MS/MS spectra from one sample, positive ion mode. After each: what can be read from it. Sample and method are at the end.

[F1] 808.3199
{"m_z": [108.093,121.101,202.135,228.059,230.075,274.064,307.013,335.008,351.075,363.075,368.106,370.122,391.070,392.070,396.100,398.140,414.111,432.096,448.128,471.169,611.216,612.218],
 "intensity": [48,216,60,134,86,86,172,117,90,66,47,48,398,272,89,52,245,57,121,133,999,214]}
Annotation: No annotation. RT = 4.7 min

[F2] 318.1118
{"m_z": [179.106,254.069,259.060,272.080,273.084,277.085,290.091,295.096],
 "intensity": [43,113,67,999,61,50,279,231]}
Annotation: Unassigned. RT = 4.6 min

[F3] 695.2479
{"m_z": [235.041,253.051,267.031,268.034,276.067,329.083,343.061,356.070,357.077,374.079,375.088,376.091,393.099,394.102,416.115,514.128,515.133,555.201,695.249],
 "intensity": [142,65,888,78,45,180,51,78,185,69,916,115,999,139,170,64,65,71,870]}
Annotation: No annotation. RT = 4.5 min

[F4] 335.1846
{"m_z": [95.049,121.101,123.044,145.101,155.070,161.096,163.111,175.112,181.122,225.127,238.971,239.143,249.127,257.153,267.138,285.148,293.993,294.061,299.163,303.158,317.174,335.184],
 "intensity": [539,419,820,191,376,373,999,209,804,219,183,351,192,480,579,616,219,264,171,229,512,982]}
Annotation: The ion is C19H27O5+. RT = 4.7 min.
Peak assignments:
  m/z 95.049 C6H7O+
  m/z 123.044 C7H7O2+
  m/z 145.101 C11H13+ loss of C8H14O5
  m/z 155.070 C8H11O3+ loss of C11H16O2
  m/z 161.096 C11H13O+ loss of C8H14O4
  m/z 163.111 C11H15O+ loss of C8H12O4
  m/z 175.112 C12H15O+ loss of C7H12O4
  m/z 181.122 C11H17O2+ loss of C8H10O3
  m/z 225.127 C16H17O+ loss of C3H10O4
  m/z 239.143 C17H19O+ loss of C2H8O4
  m/z 249.127 C18H17O+ loss of CH10O4
  m/z 257.153 C17H21O2+ loss of C2H6O3
  m/z 267.138 C18H19O2+ loss of CH8O3
  m/z 285.148 C18H21O3+ loss of CH6O2
  m/z 299.163 C19H23O3+ loss of 2 H2O
  m/z 303.158 C18H23O4+ loss of CH4O
  m/z 317.174 C19H25O4+ loss of H2O
  m/z 335.184 C19H27O5+ precursor

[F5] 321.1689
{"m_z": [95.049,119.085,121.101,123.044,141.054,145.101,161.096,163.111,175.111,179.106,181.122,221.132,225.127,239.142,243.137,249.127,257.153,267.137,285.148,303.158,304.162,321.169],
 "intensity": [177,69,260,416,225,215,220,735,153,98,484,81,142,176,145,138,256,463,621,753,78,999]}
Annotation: Likely formula C18H24O5 ([M+H]+, ion C18H25O5+). RT = 4.6 min.
Peak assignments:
  m/z 95.049 C6H7O+
  m/z 119.085 C9H11+
  m/z 123.044 C7H7O2+ loss of C11H18O3
  m/z 141.054 C7H9O3+ loss of C11H16O2
  m/z 145.101 C11H13+ loss of C7H12O5
  m/z 161.096 C11H13O+ loss of C7H12O4
  m/z 163.111 C11H15O+ loss of C7H10O4
  m/z 175.111 C12H15O+ loss of C6H10O4
  m/z 179.106 C11H15O2+ loss of C7H10O3
  m/z 181.122 C11H17O2+ loss of C7H8O3
  m/z 221.132 C17H17+ loss of CH8O5
  m/z 225.127 C16H17O+ loss of C2H8O4
  m/z 239.142 C17H19O+ loss of CH6O4
  m/z 243.137 C16H19O2+ loss of C2H6O3
  m/z 249.127 C18H17O+ loss of H8O4
  m/z 257.153 C17H21O2+ loss of CH2O2 + H2O
  m/z 267.137 C18H19O2+ loss of 3 H2O
  m/z 285.148 C18H21O3+ loss of 2 H2O
  m/z 303.158 C18H23O4+ loss of H2O
  m/z 321.169 C18H25O5+ precursor
Chance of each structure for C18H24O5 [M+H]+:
  CC12CCC3C(CCC4(O)C(O)C(=O)C=CC34O)C1CCC2=O 4%
  Tricycloalternarene L, CC(CCC(=O)O)C1=CCC2(C)OC3=C(CC12)C(=O)CCC3O 3%
  Tricycloalternarene a, CC(CCC(=O)O)C1=CCC2(C)OC3=C(CC12)C(=O)C(O)CC3 3%
  other 90%

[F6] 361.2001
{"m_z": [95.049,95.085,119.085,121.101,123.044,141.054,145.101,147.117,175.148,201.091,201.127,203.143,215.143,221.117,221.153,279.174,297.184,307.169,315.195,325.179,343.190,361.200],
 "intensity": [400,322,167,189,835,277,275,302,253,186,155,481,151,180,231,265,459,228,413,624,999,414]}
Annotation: The ion is C21H29O5+. Likely class: Prenol lipids. RT = 4.6 min.
Peak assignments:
  m/z 95.049 C6H7O+
  m/z 95.085 C7H11+
  m/z 119.085 C9H11+
  m/z 123.044 C7H7O2+
  m/z 141.054 C7H9O3+
  m/z 145.101 C11H13+
  m/z 147.117 C11H15+
  m/z 175.148 C13H19+ loss of C8H10O5
  m/z 201.091 C13H13O2+ loss of C8H16O3
  m/z 201.127 C14H17O+ loss of C7H12O4
  m/z 203.143 C14H19O+ loss of C7H10O4
  m/z 215.143 C15H19O+ loss of C6H10O4
  m/z 221.117 C13H17O3+ loss of C8H12O2
  m/z 221.153 C14H21O2+ loss of C7H8O3
  m/z 279.174 C20H23O+ loss of CH6O4
  m/z 297.184 C20H25O2+ loss of CH2O2 + H2O
  m/z 307.169 C21H23O2+ loss of 3 H2O
  m/z 315.195 C20H27O3+ loss of CH2O2
  m/z 325.179 C21H25O3+ loss of 2 H2O
  m/z 343.190 C21H27O4+ loss of H2O
  m/z 361.200 C21H29O5+ precursor

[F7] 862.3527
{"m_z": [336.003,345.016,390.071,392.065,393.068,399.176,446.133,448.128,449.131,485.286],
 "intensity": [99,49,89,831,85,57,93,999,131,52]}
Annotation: No confident match or formula. RT = 4.6 min

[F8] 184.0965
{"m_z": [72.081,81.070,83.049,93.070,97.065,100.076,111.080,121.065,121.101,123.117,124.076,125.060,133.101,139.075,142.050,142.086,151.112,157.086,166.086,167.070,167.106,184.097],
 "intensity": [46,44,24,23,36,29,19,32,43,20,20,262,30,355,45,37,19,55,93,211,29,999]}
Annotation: The ion is C9H14NO3+. RT = 4.5 min.
Peak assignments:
  m/z 72.081 C4H10N+ loss of C5H4O3
  m/z 81.070 C6H9+ loss of C3H5NO3
  m/z 83.049 C5H7O+ loss of C4H7NO2
  m/z 93.070 C7H9+ loss of C2H5NO3
  m/z 97.065 C6H9O+ loss of C3H5NO2
  m/z 100.076 C5H10NO+ loss of C4H4O2
  m/z 111.080 C7H11O+ loss of C2H3NO2
  m/z 121.065 C8H9O+ loss of CH5NO2
  m/z 124.076 C7H10NO+ loss of C2H4O2
  m/z 125.060 C7H9O2+ loss of C2H5NO
  m/z 139.075 C8H11O2+ loss of CH3NO
  m/z 142.050 C6H8NO3+ loss of C3H6
  m/z 142.086 C7H12NO2+ loss of C2H2O
  m/z 157.086 C8H13O3+ loss of HCN
  m/z 166.086 C9H12NO2+ loss of H2O
  m/z 167.070 C9H11O3+ loss of NH3
  m/z 184.097 C9H14NO3+ precursor

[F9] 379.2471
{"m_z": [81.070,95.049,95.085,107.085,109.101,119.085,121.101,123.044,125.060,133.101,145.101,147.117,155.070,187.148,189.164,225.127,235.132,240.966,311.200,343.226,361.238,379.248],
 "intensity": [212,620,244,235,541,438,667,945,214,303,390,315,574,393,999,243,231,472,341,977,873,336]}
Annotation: The ion is C22H35O5+. Likely class: Prenol lipids. RT = 4.6 min.
Peak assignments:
  m/z 81.070 C6H9+
  m/z 95.049 C6H7O+
  m/z 95.085 C7H11+
  m/z 107.085 C8H11+
  m/z 109.101 C8H13+
  m/z 119.085 C9H11+
  m/z 123.044 C7H7O2+
  m/z 125.060 C7H9O2+
  m/z 133.101 C10H13+
  m/z 145.101 C11H13+
  m/z 147.117 C11H15+
  m/z 155.070 C8H11O3+
  m/z 187.148 C14H19+ loss of C8H16O5
  m/z 189.164 C14H21+ loss of C8H14O5
  m/z 235.132 C14H19O3+ loss of C8H16O2
  m/z 311.200 C21H27O2+ loss of CH8O3
  m/z 343.226 C22H31O3+ loss of 2 H2O
  m/z 361.238 C22H33O4+ loss of H2O
  m/z 379.248 C22H35O5+ precursor

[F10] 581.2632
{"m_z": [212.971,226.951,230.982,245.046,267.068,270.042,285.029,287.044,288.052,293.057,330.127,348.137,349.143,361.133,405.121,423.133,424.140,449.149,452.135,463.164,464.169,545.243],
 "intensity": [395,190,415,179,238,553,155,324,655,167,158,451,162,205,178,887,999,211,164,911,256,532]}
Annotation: Unassigned. RT = 4.6 min

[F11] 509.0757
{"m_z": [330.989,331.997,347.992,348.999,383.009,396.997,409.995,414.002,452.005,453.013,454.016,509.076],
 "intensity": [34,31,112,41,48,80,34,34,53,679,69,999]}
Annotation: Not annotated. RT = 4.5 min

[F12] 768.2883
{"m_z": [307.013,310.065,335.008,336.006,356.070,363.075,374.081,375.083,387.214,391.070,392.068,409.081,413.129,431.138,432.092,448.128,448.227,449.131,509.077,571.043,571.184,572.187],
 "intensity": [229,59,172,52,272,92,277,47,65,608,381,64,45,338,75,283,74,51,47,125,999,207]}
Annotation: Unknown. RT = 4.5 min

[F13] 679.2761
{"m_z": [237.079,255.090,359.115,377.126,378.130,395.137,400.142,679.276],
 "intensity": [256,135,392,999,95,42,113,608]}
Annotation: Unknown. RT = 4.5 min

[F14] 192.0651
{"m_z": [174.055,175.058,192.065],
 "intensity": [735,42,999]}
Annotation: The ion is C10H10NO3+. RT = 4.5 min.
Peak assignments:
  m/z 174.055 C10H8NO2+ loss of H2O
  m/z 192.065 C10H10NO3+ precursor

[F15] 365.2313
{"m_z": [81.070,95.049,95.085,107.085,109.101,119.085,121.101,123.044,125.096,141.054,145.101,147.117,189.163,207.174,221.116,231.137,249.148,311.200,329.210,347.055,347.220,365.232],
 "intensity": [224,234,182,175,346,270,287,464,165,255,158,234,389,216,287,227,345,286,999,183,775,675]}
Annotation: The ion is C21H33O5+. RT = 4.4 min.
Peak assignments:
  m/z 81.070 C6H9+
  m/z 95.049 C6H7O+
  m/z 95.085 C7H11+
  m/z 107.085 C8H11+
  m/z 109.101 C8H13+
  m/z 119.085 C9H11+
  m/z 123.044 C7H7O2+
  m/z 125.096 C8H13O+
  m/z 141.054 C7H9O3+
  m/z 145.101 C11H13+
  m/z 147.117 C11H15+
  m/z 189.163 C14H21+ loss of C7H12O5
  m/z 207.174 C14H23O+ loss of C7H10O4
  m/z 221.116 C13H17O3+ loss of C8H16O2
  m/z 231.137 C15H19O2+ loss of C6H14O3
  m/z 249.148 C15H21O3+ loss of C6H12O2
  m/z 311.200 C21H27O2+ loss of 3 H2O
  m/z 329.210 C21H29O3+ loss of 2 H2O
  m/z 347.220 C21H31O4+ loss of H2O
  m/z 365.232 C21H33O5+ precursor

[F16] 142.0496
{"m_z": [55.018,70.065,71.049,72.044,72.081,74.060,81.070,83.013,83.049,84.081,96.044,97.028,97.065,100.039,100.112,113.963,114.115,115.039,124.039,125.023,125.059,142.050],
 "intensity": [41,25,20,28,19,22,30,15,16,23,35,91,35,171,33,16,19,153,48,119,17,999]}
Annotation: The ion is C6H8NO3+. RT = 4.6 min.
Peak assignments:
  m/z 55.018 C3H3O+ loss of C3H5NO2
  m/z 70.065 C4H8N+ loss of C2O3
  m/z 71.049 C4H7O+ loss of C2HNO2
  m/z 72.044 C3H6NO+ loss of C3H2O2
  m/z 83.013 C4H3O2+ loss of C2H5NO
  m/z 83.049 C5H7O+ loss of CHNO2
  m/z 96.044 C5H6NO+ loss of CH2O2
  m/z 97.028 C5H5O2+ loss of CH3NO
  m/z 100.039 C4H6NO2+ loss of C2H2O
  m/z 115.039 C5H7O3+ loss of HCN
  m/z 124.039 C6H6NO2+ loss of H2O
  m/z 125.023 C6H5O3+ loss of NH3
  m/z 142.050 C6H8NO3+ precursor

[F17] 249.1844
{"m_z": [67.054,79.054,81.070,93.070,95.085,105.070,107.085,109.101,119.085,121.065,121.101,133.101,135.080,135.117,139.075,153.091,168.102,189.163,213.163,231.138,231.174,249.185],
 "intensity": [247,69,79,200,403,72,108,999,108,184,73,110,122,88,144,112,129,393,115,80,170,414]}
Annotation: Likely formula C16H24O2 ([M+H]+, ion C16H25O2+). RT = 4.4 min.
Peak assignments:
  m/z 67.054 C5H7+ loss of C11H18O2
  m/z 79.054 C6H7+ loss of C10H18O2
  m/z 81.070 C6H9+ loss of C10H16O2
  m/z 93.070 C7H9+ loss of C9H16O2
  m/z 95.085 C7H11+ loss of C9H14O2
  m/z 105.070 C8H9+ loss of C8H16O2
  m/z 107.085 C8H11+ loss of C8H14O2
  m/z 109.101 C8H13+ loss of C8H12O2
  m/z 119.085 C9H11+ loss of C7H14O2
  m/z 121.065 C8H9O+ loss of C8H16O
  m/z 133.101 C10H13+ loss of C6H12O2
  m/z 135.080 C9H11O+ loss of C7H14O
  m/z 135.117 C10H15+ loss of C6H10O2
  m/z 139.075 C8H11O2+ loss of C8H14
  m/z 153.091 C9H13O2+ loss of C7H12
  m/z 189.163 C14H21+ loss of C2H4O2
  m/z 213.163 C16H21+ loss of 2 H2O
  m/z 231.174 C16H23O+ loss of H2O
  m/z 249.185 C16H25O2+ precursor

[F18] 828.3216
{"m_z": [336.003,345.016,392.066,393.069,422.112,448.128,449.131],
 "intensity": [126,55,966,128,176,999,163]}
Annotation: Not annotated. RT = 4.4 min

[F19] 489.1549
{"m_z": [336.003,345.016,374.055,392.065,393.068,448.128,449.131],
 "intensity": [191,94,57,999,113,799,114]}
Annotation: Not annotated. RT = 4.7 min

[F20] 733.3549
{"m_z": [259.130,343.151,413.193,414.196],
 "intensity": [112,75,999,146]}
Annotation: No annotation. RT = 4.5 min

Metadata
Organism: Alternaria
Instrument: Q Exactive
Material: fungal culture extract
Time: 3 weeks
Method: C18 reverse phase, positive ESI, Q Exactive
Extract: ethyl acetate
Project: Chemical and Genetic Fungal Diversity
Keywords: LCMS, ALTERNARIA
